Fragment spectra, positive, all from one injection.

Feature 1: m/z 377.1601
abundant [>25%]: 360.1534; 359.1501 [C20H23O6+ (loss of H2O)]; 205.0863 [C12H13O3+]; 181.0500 [C9H9O4+]; 167.0710 [C9H11O3+]; 145.0651 [C10H9O+]; 137.0602 [C8H9O2+]; 131.0496 [C9H7O+]; 117.0704 [C9H9+] | less abundant [5-25%]: 377.1597 [C20H25O7+ precursor]; 341.1395 [C20H21O5+ (loss of 2 H2O)]; 290.2136; 277.0876 [C18H13O3+]; 249.0912; 187.0757 [C12H11O2+]; 177.0918 [C11H13O2+]; 163.0761 [C10H11O2+]; 155.0704 [C8H11O3+]; 123.0443 [C7H7O2+]; 119.0861 [C9H11+]; 107.0500 [C7H7O+]; 103.0548 [C8H7+]; 95.0500 [C6H7O+]; 93.0706 [C7H9+]; 81.0706 [C6H9+]; 79.0550 [C6H7+]; 74.0606; 69.0706 [C5H9+]; 60.0453 | low abundance [<5%]: 359.2214; 307.1903; 151.0398 [C8H7O3+]; 138.0637; 99.0812 [C6H11O+]; 95.0863 [C7H11+]; 67.0551 [C5H7+]
Annotation: Ion formula C20H25O7+; adduct and structure open. Confidence 1.00. Eluted at 11.9 min.

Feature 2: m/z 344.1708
abundant [>25%]: 205.0713 [C8H13O6+]; 187.0607 [C8H11O5+]; 127.0395 [C6H7O3+]; 109.0291 [C6H5O2+]; 106.0505; 85.0292 [C4H5O2+]; 81.0343 [C5H5O+]; 69.0343 [C4H5O+] | less abundant [5-25%]: 326.2328; 206.0744; 169.0502 [C8H9O4+]; 145.0501 [C6H9O4+]; 105.0706 [C8H9+]; 99.0447 [C5H7O2+]; 97.0292 [C5H5O2+]; 95.0865 [C7H11+]; 60.0453 | low abundance [<5%]: 344.1740 [C16H26NO7+ precursor]; 327.2021; 291.1959; 188.0631; 137.0602; 128.0432; 109.1017; 108.0448; 103.0399; 93.0706; 89.0604 [C4H9O2+]; 88.0398; 86.0323; 81.0707; 73.0291; 71.0498; 61.0293 [C2H5O2+]; 57.0342; 53.0394
Annotation: Ion formula C16H26NO7+; adduct and structure open. Confidence 1.00. Eluted at 11.9 min.

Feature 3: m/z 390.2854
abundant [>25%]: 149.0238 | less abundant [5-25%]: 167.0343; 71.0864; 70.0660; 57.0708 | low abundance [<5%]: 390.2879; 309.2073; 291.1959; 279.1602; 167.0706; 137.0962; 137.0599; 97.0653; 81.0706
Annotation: No annotation. Eluted at 11.9 min.

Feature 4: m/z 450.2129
abundant [>25%]: 209.0814 [C11H13O4+]; 149.0602 [C9H9O2+] | less abundant [5-25%]: 405.1568 [C21H25O8+ (loss of C2H7N)]; 210.0850; 181.0865 [C10H13O3+]; 177.0553 [C10H9O3+]; 153.0914 [C9H13O2+]; 151.0394 [C8H7O3+]; 125.0602 [C7H9O2+]; 121.0654 [C8H9O+]; 106.0419 [C7H6O+•]; 93.0342 [C6H5O+]; 70.0660 | low abundance [<5%]: 406.1582; 373.1296 [C20H21O7+ (loss of C3H11NO)]; 195.0659; 182.0905; 178.0592; 167.0707; 151.0755; 150.0636; 139.0757; 137.0600; 134.0367; 122.0686; 120.0663; 110.0718; 107.0498; 97.0654; 93.0705; 91.0548 [C7H7+]; 85.0289; 75.0447
Annotation: Ion C23H32NO8+, likely [M+NH4]+ of C23H28O8; structure open. Confidence 0.93. Eluted at 12.0 min.

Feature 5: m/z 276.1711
abundant [>25%]: 232.1815 [C14H22N3+ (loss of CO2)]; 95.0611 [C5H7N2+] | less abundant [5-25%]: 276.1711 [C15H22N3O2+ precursor]; 233.1849; 188.1438 [C13H18N+ (loss of C2H4N2O2)]; 162.1030 [C9H12N3+]; 150.1283 [C10H16N+]; 138.1281 [C9H16N+]; 94.0659 [C6H8N+]; 68.0504 [C4H6N+] | low abundance [<5%]: 151.1315; 107.0860; 96.0643; 95.0861; 93.0707; 83.0611; 81.0706; 80.0501; 67.0549
Annotation: Ion formula C15H22N3O2+; adduct and structure open. Confidence 0.95. Eluted at 12.0 min.
Possible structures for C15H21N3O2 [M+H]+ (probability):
- CCCCCc1cccn1C(Cc1cnc[nH]1)C(=O)O (in silico), p=12%
- none of these, p=88%

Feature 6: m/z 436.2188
abundant [>25%]: 382.2601; 153.1279 [C10H17O+]; 106.0506; 60.0454 | less abundant [5-25%]: 383.2627; 277.2180 [C18H29O2+]; 181.0504 [C9H9O4+]; 167.0710 [C9H11O3+]; 149.0236 [C8H5O3+]; 145.0498 [C6H9O4+]; 137.0603 [C8H9O2+]; 135.1172 [C10H15+]; 127.0394 [C6H7O3+]; 121.1019 [C9H13+]; 121.0654 [C8H9O+]; 109.1017 [C8H13+]; 107.0861 [C8H11+]; 105.0704 [C8H9+]; 105.0189 [C3H5O4+]; 95.0860 [C7H11+]; 93.0707 [C7H9+]; 91.0550 [C7H7+]; 88.0400; 85.0292 [C4H5O2+]; 84.0815; 81.0707 [C6H9+]; 81.0342 [C5H5O+]; 71.0863 [C5H11+]; 71.0498 [C4H7O+] | low abundance [<5%]: 364.2502; 295.2281 [C18H31O3+]; 211.0968 [C11H15O4+]; 97.0290 [C5H5O2+]; 95.0499 [C6H7O+]; 79.0548 [C6H7+]; 69.0342 [C4H5O+]
Annotation: Ion formula C19H34NO10+; adduct and structure open. Confidence 1.00. Eluted at 12.1 min.

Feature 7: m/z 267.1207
abundant [>25%]: 267.1211 [C12H20NaO5+ precursor] | less abundant [5-25%]: 131.0497 [C9H7O+] | low abundance [<5%]: 249.1845; 231.1761; 135.1173 [C10H15+]; 121.0653 [C8H9O+]; 107.0862 [C8H11+]; 103.0548 [C8H7+]; 95.0863 [C7H11+]; 93.0704 [C7H9+]; 83.0861 [C6H11+]; 81.0704 [C6H9+]; 69.0705 [C5H9+]
Annotation: Ion C12H20NaO5+, likely [M+Na]+ of C12H20O5; structure open. This ion alone may not settle the call. Confidence 0.92. Eluted at 12.1 min.

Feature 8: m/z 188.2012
abundant [>25%]: 188.2014 [C11H26NO+ precursor] | less abundant [5-25%]: 76.0765 [C3H10NO+]; 58.0660 [C3H8N+] | low abundance [<5%]: 171.1174; 170.1908 [C11H24N+ (loss of H2O)]; 170.0816; 161.0714; 161.0598; 147.1175; 146.0599; 145.0654; 142.1596 [C9H20N+ (loss of C2H6O)]; 133.1014; 128.0707; 119.0858; 117.0703; 105.0708; 97.1016 [C7H13+ (loss of C4H13NO)]; 95.0860 [C7H11+ (loss of C4H15NO)]; 91.0548; 81.0705 [C6H9+]; 81.0342; 72.0816 [C4H10N+]; 71.0863 [C5H11+]; 69.0706 [C5H9+]; 69.0341; 57.0708 [C4H9+]
Annotation: Ion C11H26NO+, likely [M+H]+ of C11H25NO; structure open. Confidence 0.97. Eluted at 12.1 min.

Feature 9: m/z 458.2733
abundant [>25%]: 458.2742 [C21H41NNaO8+ precursor] | less abundant [5-25%]: 440.2633 [C21H39NNaO7+ (loss of H2O)]; 396.2743 [C20H39NNaO5+ (loss of CH2O3)]; 353.2307 [C18H34NaO5+]; 84.0816 [C5H10N+] | low abundance [<5%]: 441.3326; 441.2663; 397.2784; 372.2447; 371.2408; 354.2334; 211.1698 [C13H23O2+]; 210.1582; 209.1546; 193.1594; 192.1472; 191.1438; 135.1175; 133.1017; 130.0868 [C6H12NO2+]; 128.0322 [C3H7NNaO3+]; 127.0396 [C6H7O3+]; 109.1018; 95.0861 [C7H11+]; 93.0706 [C7H9+]; 85.0656 [C5H9O+]; 85.0292 [C4H5O2+]; 81.0704 [C6H9+]; 73.0291 [C3H5O2+]; 69.0343
Annotation: Ion C21H41NNaO8+, likely [M+Na]+ of C21H41NO8; structure open. Confidence 0.94. Eluted at 12.1 min.

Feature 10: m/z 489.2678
abundant [>25%]: 489.2688 [C22H42NaO10+ precursor]; 327.2152 [C16H32NaO5+]; 137.0602 [C8H9O2+] | less abundant [5-25%]: 328.2189; 281.2097 [C15H30NaO3+]; 177.0553 [C10H9O3+]; 157.0864 [C8H13O3+]; 107.0498 [C7H7O+] | low abundance [<5%]: 369.4396; 341.8830; 319.1409; 309.2051 [C16H30NaO4+]; 265.2160 [C15H30NaO2+]; 203.0527 [C6H12NaO6+]; 185.0435; 145.0288 [C9H5O2+]; 129.0913 [C7H13O2+]; 125.0968; 107.0861; 105.0704; 101.0243; 97.0291; 86.0973; 85.0292; 81.0704; 81.0345; 79.0553; 73.0655; 73.0290; 69.0707 [C5H9+]; 59.0495
Annotation: Ion C22H42NaO10+, likely [M+Na]+ of C22H42O10; structure open. Confidence 0.98. Eluted at 12.1 min.

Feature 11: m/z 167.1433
abundant [>25%]: 150.0554; 149.1329 [C11H17+ (loss of H2O)]; 127.0395; 126.0555; 122.0606; 121.1018 [C9H13+ (loss of C2H6O)]; 120.9814; 109.1018 [C8H13+ (loss of C3H6O)]; 108.0450; 107.0861 [C8H11+ (loss of C3H8O)]; 102.9709; 95.0863 [C7H11+ (loss of C4H8O)]; 93.0706 [C7H9+ (loss of C4H10O)]; 84.9605; 81.0707 [C6H9+ (loss of C5H10O)]; 71.0500 [C4H7O+ (loss of C7H12)] | less abundant [5-25%]: 167.1431 [C11H19O+ precursor]; 150.1365; 150.0912; 149.0715; 140.0701; 125.0707; 125.0480; 123.1175 [C9H15+ (loss of C2H4O)]; 123.0446; 121.0767; 108.0893; 96.0896; 83.0864 [C6H11+ (loss of C5H8O)]; 80.0504; 79.0549 [C6H7+ (loss of C5H12O)]; 73.0657 [C4H9O+ (loss of C7H10)]; 69.0708 [C5H9+ (loss of C6H10O)]; 67.0551 [C5H7+]; 55.0552 [C4H7+]; 53.0032 [C3HO+]
Annotation: Ion C11H19O+, likely [M+H]+ of C11H18O; structure open. Confidence 0.97. Eluted at 12.1 min.
Possible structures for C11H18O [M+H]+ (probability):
- 2-(4-methylcyclohex-3-en-1-yl)but-3-en-2-ol, C=CC(C)(O)C1CC=C(C)CC1, p=15%
- 3-[(1S)-4-methylcyclohex-3-en-1-yl]but-2-en-1-ol, CC1=CCC(C(C)=CCO)CC1, p=7%
- Nopol, CC1(C)C2CC=C(CCO)C1C2, p=6%
- none of these, p=72%

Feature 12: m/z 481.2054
abundant [>25%]: 481.2060 [C22H34NaO10+ precursor]; 107.0498 [C7H7O+] | less abundant [5-25%]: 437.2161 [C21H34NaO8+ (loss of CO2)]; 395.2057 [C19H32NaO7+ (loss of C3H2O3)]; 233.1520 [C13H22NaO2+] | low abundance [<5%]: 438.2190; 419.2049; 396.2091; 377.1946; 302.1110; 271.0438; 209.0813
Annotation: Ion C22H34NaO10+, likely [M+Na]+ of C22H34O10; structure open. Confidence 0.98. Eluted at 12.2 min.
Possible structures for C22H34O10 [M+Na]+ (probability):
- CC1=CC(=O)CC(C)(C)C1CCC(C)OC1OC(COC(=O)CC(=O)O)C(O)C(O)C1O, p=31%
- none of these, p=69%

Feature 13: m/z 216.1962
abundant [>25%]: 216.1965 [C12H26NO2+ precursor]; 198.1858 [C12H24NO+ (loss of H2O)] | less abundant [5-25%]: 199.1893; 100.0764 [C5H10NO+]; 86.0608 [C4H8NO+] | low abundance [<5%]: 118.0867; 71.0863; 58.0661; 57.0708
Annotation: Ion C12H26NO2+, likely [M+H]+ of C12H25NO2; structure open. Confidence 0.97. Eluted at 12.2 min.

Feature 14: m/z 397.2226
abundant [>25%]: 380.2445; 236.1732; 235.1699 [C15H23O2+] | less abundant [5-25%]: 397.2276 [C21H33O7+ precursor]; 362.2331; 217.1594 [C15H21O+]; 147.0807 [C10H11O+]; 133.1015 [C10H13+]; 119.0860 [C9H11+]; 107.0860 [C8H11+]; 107.0497 [C7H7O+]; 106.0508; 105.0703 [C8H9+]; 95.0863 [C7H11+]; 93.0708 [C7H9+]; 85.0290 [C4H5O2+]; 81.0706 [C6H9+]; 79.0549 [C6H7+]; 69.0706 [C5H9+]; 60.0453 | low abundance [<5%]: 194.1184; 187.1326; 175.1492; 161.0959; 159.1169 [C12H15+]; 147.1178; 135.0806; 131.0856; 127.0392 [C6H7O3+]; 125.0965; 121.1011; 109.0653; 91.0549; 88.0401; 69.0342 [C4H5O+]; 67.0551 [C5H7+]
Annotation: Ion C21H33O7+, likely [M+H]+ of C21H32O7; structure open. Confidence 0.95. Eluted at 12.3 min.

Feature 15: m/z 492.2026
abundant [>25%]: 492.2032 [C28H30NO7+ precursor]; 201.0549 [C12H9O3+]; 137.0601 [C8H9O2+]; 121.0654 [C8H9O+] | less abundant [5-25%]: 474.1924 [C28H28NO6+ (loss of H2O)]; 355.1187 [C20H19O6+]; 338.1402 [C20H20NO4+]; 337.1080 [C20H17O5+]; 311.1281; 309.1125; 305.0815 [C19H13O4+]; 296.1052 [C18H16O4+•]; 279.1026 [C18H15O3+]; 277.0872 [C18H13O3+]; 231.0659 [C13H11O4+]; 202.0583; 191.0711 [C11H11O3+]; 187.0760 [C12H11O2+]; 175.0758 [C11H11O2+]; 138.0916 [C8H12NO+]; 138.0638; 122.0686; 109.0655 [C7H9O+]; 93.0706 [C7H9+]; 91.0549 [C7H7+] | low abundance [<5%]: 475.1964; 339.1419; 283.0964; 247.0759; 181.0503; 164.0709 [C9H10NO2+]; 161.0610; 160.0523; 122.0364; 107.0496; 103.0548 [C8H7+]
Annotation: Ion formula C28H30NO7+; adduct and structure open. Confidence 0.99. Eluted at 12.3 min.

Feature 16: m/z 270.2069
abundant [>25%]: 270.2079 [C15H28NO3+ precursor]; 253.1809 [C15H25O3+ (loss of NH3)]; 253.1454; 253.1001; 239.0704; 235.1697 [C15H23O2+ (loss of H2O + NH3)]; 235.1336; 211.0765; 207.1385 [C13H19O2+ (loss of C2H9NO)]; 201.0463; 183.0807; 165.0699; 137.0598 [C8H9O2+]; 127.0394 [C6H7O3+]; 126.0553; 123.0808 [C8H11O+]; 121.0652 [C8H9O+]; 109.1018 [C8H13+]; 107.0862 [C8H11+]; 105.0704 [C8H9+]; 99.0811 [C6H11O+]; 99.0448 [C5H7O2+]; 97.0654 [C6H9O+]; 95.0863 [C7H11+]; 95.0499 [C6H7O+]; 93.0705 [C7H9+]; 85.0655 [C5H9O+]; 85.0290 [C4H5O2+]; 83.0862 [C6H11+]; 81.0707 [C6H9+]; 81.0342 [C5H5O+]; 79.0548 [C6H7+]; 71.0864 [C5H11+]; 71.0500 [C4H7O+]; 69.0706 [C5H9+]; 67.0550 [C5H7+]
Annotation: Ion formula C15H28NO3+; adduct and structure open. Confidence 1.00. Eluted at 12.5 min.

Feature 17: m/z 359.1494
abundant [>25%]: 359.1496 [C20H23O6+ precursor]; 342.1423; 341.1396 [C20H21O5+ (loss of H2O)]; 291.1023 [C19H15O3+ (loss of CH8O3)]; 263.1072 [C18H15O2+ (loss of C2H8O4)]; 248.0838 [C17H12O2+•]; 137.0601 [C8H9O2+] | less abundant [5-25%]: 323.1288 [C20H19O4+ (loss of 2 H2O)]; 315.1421; 313.1454 [C19H21O4+ (loss of CH2O2)]; 311.1286 [C19H19O4+ (loss of CH4O2)]; 309.1119; 295.1331; 295.0961; 292.1057; 281.1181 [C18H17O3+ (loss of C2H6O3)]; 279.1020; 277.0847; 276.0786 [C18H12O3+•]; 271.0973 [C16H15O4+ (loss of C4H8O2)]; 265.0871 [C17H13O3+ (loss of C3H10O3)]; 264.1111; 263.0725 [C17H11O3+ (loss of C3H12O3)]; 259.0773 [C18H11O2+]; 251.1072 [C17H15O2+]; 249.0896; 247.0760 [C17H11O2+]; 239.0713 [C15H11O3+]; 231.0812 [C17H11O+]; 221.0952; 220.0893 [C16H12O+•]; 219.0809; 203.0854; 177.0550 [C10H9O3+]; 120.0661; 107.0497 [C7H7O+]
Annotation: Ion C20H23O6+, likely [M+H]+ of C20H22O6; structure open. Confidence 0.95. Eluted at 12.6 min.

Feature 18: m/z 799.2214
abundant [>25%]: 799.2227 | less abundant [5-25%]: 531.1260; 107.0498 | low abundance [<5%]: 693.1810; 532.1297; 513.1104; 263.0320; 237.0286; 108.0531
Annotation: Unassigned. Eluted at 12.6 min.

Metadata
Organism: Cyrtopodium glutiniferum
MS platform: Q Exactive Plus
Preparation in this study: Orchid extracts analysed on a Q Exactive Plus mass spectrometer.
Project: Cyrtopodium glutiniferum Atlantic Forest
